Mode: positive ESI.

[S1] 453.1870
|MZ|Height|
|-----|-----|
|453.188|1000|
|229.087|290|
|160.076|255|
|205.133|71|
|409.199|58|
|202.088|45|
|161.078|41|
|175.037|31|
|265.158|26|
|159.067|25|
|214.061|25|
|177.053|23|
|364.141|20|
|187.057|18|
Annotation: Fragment formulas: 265.158 C19H21O+, 229.087 C14H13O3+, 205.133 C12H17N2O+, 187.057 C3H11N2O7+, 160.076 C10H10NO+. C21H29N2O9+; most likely C21H28N2O9 as [M+H]+. No structure assigned. (p = 0.90). RT 77 s.
Possible structures for C21H28N2O9 [M+H]+ (probability): CN(C)CCc1c[nH]c2ccc(OC3OC(COC(=O)CC(=O)O)C(O)C(O)C3O)cc12 (in silico) 0.12; CN(C)CCc1c[nH]c2cccc(OC3OC(COC(=O)CC(=O)O)C(O)C(O)C3O)c12 (in silico) 0.06; other 0.82

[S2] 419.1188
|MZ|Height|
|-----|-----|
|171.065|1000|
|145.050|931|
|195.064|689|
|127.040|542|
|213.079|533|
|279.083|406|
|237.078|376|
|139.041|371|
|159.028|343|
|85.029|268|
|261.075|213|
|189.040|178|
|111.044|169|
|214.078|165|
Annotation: Fragments: 195.064 C10H11O4+, 171.065 C8H11O4+, 145.050 C6H9O4+. C17H23O12+; most likely C17H22O12 as [M+H]+. No structure assigned. Class: Organooxygen compounds. (p = 0.95). RT 84 s.
Possible structures for C17H22O12 [M+H]+ (probability): COc1cc(OC2OC(COC(=O)CC(=O)O)C(O)C(O)C2O)cc(OC)c1O (in silico) 0.10; COc1cc(OC2OC(COC(=O)CC(=O)O)C(O)C(O)C2O)cc(O)c1OC (in silico) 0.03; other 0.87

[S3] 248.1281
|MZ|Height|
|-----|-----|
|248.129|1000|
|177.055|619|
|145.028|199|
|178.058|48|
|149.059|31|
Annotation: Main product ions: 177.055 C10H9O3+, 149.059 C9H9O2+, 145.028 C9H5O2+. Composition C14H18NO3+; not identified further. Class: Cinnamic acids and derivatives. (p = 1.00). RT 89 s.

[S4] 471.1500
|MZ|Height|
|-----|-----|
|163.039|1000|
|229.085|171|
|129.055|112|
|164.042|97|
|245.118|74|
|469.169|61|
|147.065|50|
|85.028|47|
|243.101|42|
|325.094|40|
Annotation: Assigned ions: 229.085 C14H13O3+, 163.039 C9H7O3+. C21H27O12+; most likely C21H26O12 as [M+H]+. No structure assigned. (p = 0.92). RT 96 s.
Possible structures for C21H26O12 [M+H]+ (probability): CC1OC(OCC2OC(Oc3ccc4ccc(=O)oc4c3)C(O)C(O)C2O)C(O)C(O)C1O 0.43; CC1OC(OC2C(Oc3ccc4ccc(=O)oc4c3)OC(CO)C(O)C2O)C(O)C(O)C1O 0.06; other 0.51

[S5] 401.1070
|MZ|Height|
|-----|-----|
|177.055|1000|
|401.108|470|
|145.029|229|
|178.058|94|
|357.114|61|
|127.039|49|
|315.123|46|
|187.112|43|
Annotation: C17H21O11+; most likely C17H20O11 as [M+H]+. No structure assigned. (p = 0.91). RT 107 s.

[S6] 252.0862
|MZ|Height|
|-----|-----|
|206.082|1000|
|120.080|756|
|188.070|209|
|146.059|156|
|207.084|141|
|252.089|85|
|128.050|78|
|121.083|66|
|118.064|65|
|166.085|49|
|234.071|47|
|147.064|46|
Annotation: Fragment formulas: 206.082 C11H12NO3+, 120.080 C8H10N+. Composition C12H14NO5+; not identified further. (p = 1.00). RT 113 s.

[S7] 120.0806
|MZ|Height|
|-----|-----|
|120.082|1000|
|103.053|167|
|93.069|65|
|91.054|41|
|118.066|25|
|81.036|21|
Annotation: Fragments: 103.053 C8H7+, 93.069 C7H9+, 91.054 C7H7+. Composition C8H10N+; not identified further. (p = 1.00). RT 116 s.

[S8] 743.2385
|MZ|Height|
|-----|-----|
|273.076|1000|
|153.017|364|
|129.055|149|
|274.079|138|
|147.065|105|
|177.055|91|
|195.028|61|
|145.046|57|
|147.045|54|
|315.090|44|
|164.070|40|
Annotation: Fragments: 273.076 C15H13O5+, 153.017 C7H5O4+. C33H43O19+; most likely C33H42O19 as [M+H]+. No structure assigned. (p = 0.92). RT 129 s.

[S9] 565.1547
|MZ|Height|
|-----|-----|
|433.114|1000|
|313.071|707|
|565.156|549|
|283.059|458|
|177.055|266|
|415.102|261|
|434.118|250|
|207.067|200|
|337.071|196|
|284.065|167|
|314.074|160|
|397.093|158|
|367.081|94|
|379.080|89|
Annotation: The precursor loses C5H8O4 (an anhydropentose) to 433.114. Level 2: Isovitexin 2''-O-arabinoside | C26H28O14 | [M+H]+ | O=c1cc(-c2ccc(O)cc2)oc2cc(O)c(C3OC(CO)C(O)C(O)C3OC3OCC(O)C(O)C3O)c(O)c12 The spectrum does not separate it from O=c1c(-c2ccc(O)cc2)coc2c(C3OC(CO)C(O)C(OC4OCC(O)C(O)C4O)C3O)c(O)cc(O)c12. RT 132 s.

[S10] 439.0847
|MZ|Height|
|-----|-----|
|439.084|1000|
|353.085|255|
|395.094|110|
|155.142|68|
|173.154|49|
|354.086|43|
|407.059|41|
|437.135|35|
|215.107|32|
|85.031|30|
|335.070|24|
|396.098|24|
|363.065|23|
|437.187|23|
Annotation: Peaks explained: 407.059 C16H16NaO11+, 395.094 C16H20NaO10+, 353.085 C14H18NaO9+. Composition C17H20NaO12+; not identified further. (p = 0.94). RT 136 s.

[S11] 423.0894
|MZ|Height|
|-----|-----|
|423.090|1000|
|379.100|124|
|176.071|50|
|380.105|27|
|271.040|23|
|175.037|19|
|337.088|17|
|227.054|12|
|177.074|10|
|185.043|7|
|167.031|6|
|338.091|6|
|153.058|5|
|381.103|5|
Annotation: Fragments: 379.100 C16H20NaO9+, 337.088 C14H18NaO8+, 227.054 C10H11O6+, 185.043 C6H10NaO5+, 175.037 C8H8NaO3+, 167.031 C6H8NaO4+. C17H20NaO11+; most likely C17H20O11 as [M+Na]+. No structure assigned. (p = 0.94). RT 142 s.

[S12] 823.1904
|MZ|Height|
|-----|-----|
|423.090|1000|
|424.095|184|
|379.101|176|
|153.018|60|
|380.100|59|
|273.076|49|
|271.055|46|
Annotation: Assigned ions: 423.090 C17H20NaO11+, 153.018 C7H5O4+. Composition C34H40NaO22+; not identified further. (p = 0.96). RT 147 s.

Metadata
Species: Citrus sinensis
MS platform: maXis 4G
Study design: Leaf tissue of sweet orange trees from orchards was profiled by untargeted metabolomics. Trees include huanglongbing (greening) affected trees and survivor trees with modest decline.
Preparation in this study: Leaves extracted with ethanol; LC-MS on a maXis 4G QTOF mass spectrometer.
Method: maXis 4G LC-MS
Extract: ethanol
Material: leaf
Data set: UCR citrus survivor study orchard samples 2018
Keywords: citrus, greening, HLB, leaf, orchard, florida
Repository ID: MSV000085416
